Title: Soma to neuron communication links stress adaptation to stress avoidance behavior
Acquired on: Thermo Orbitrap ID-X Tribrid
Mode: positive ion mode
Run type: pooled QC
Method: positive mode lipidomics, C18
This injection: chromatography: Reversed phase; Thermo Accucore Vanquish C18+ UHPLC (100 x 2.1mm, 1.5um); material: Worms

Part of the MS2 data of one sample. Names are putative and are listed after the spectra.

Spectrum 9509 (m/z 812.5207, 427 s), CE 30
86.0962 <14>[C5H12N+]  104.1069 <2>  146.9816 <28>[C2H5NaO4P+]  150.9241 <1>  184.0731 <100>  185.0762 <2>  323.2559 <2>  524.3169 <3>  530.5195 <1>  607.4737 <4>  629.4531 <39>  630.4598 <2>  648.5042 <2>  753.4431 <9>[C42H67NaO8P+]
Spectrum 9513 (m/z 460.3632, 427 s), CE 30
59.0604 <25>  88.1122 <25>  119.0845 <42>[C9H11+]  159.0652 <100>[C7H11O4+]  383.3144 <73>[C23H43O4+]  411.1831 <21>
Spectrum 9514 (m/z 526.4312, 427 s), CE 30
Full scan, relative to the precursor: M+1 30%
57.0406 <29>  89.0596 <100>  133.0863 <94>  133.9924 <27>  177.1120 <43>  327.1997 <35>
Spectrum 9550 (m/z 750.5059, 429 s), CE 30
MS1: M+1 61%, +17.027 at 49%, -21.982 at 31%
95.0854 <31>[C7H11+]  133.1020 <32>  169.0260 <42>[C4H10O5P+]  184.0737 <87>[C5H15NO4P+]  307.0053 <31>  337.2729 <54>[C21H37O3+]  621.4904 <100>
Spectrum 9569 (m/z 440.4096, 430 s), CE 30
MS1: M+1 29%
57.0700 <1>  62.0599 <6>[C2H8NO+]  85.0649 <2>  102.0911 <3>  109.1014 <1>  123.1165 <3>[C9H15+]  184.1705 <1>  283.2629 <19>[C18H35O2+]  300.2896 <13>[C18H38NO2+]  340.3208 <69>[C21H42NO2+]  341.3232 <2>  366.3372 <1>  384.3466 <2>  440.4091 <100>[precursor]

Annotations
9509 (812.5207): Composition C45H76NNaO8P+; not identified further.
9513 (460.3632): Composition C25H50NO6+; not identified further.
9514 (526.4312): Ion C27H60NO8+, likely [M+NH4]+ of C27H56O8; structure open. Class: Organooxygen compounds.
Candidates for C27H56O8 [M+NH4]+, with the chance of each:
CCCCCCCCCCCCCOCCOCCOCCOCCOCCOCCOCCO: 0.19
CCCCCCCCCCCC(C)OCCOCCOCCOCCOCCOCCOCCO (in silico): 0.10
none of these: 0.71
9550 (750.5059): Fragments are those of a phosphatidylcholine. Mass fits PC 34:6, C42H72NO8P, as [M+H]+.
9569 (440.4096): Ion C27H54NO3+, likely [M+H]+ of C27H53NO3; structure open.
Candidates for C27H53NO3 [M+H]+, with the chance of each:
CCCCCCCCCCCCCCCC(=O)OCCN1C(C)(C)CC(O)CC1(C)C (in silico): 0.20
none of these: 0.80
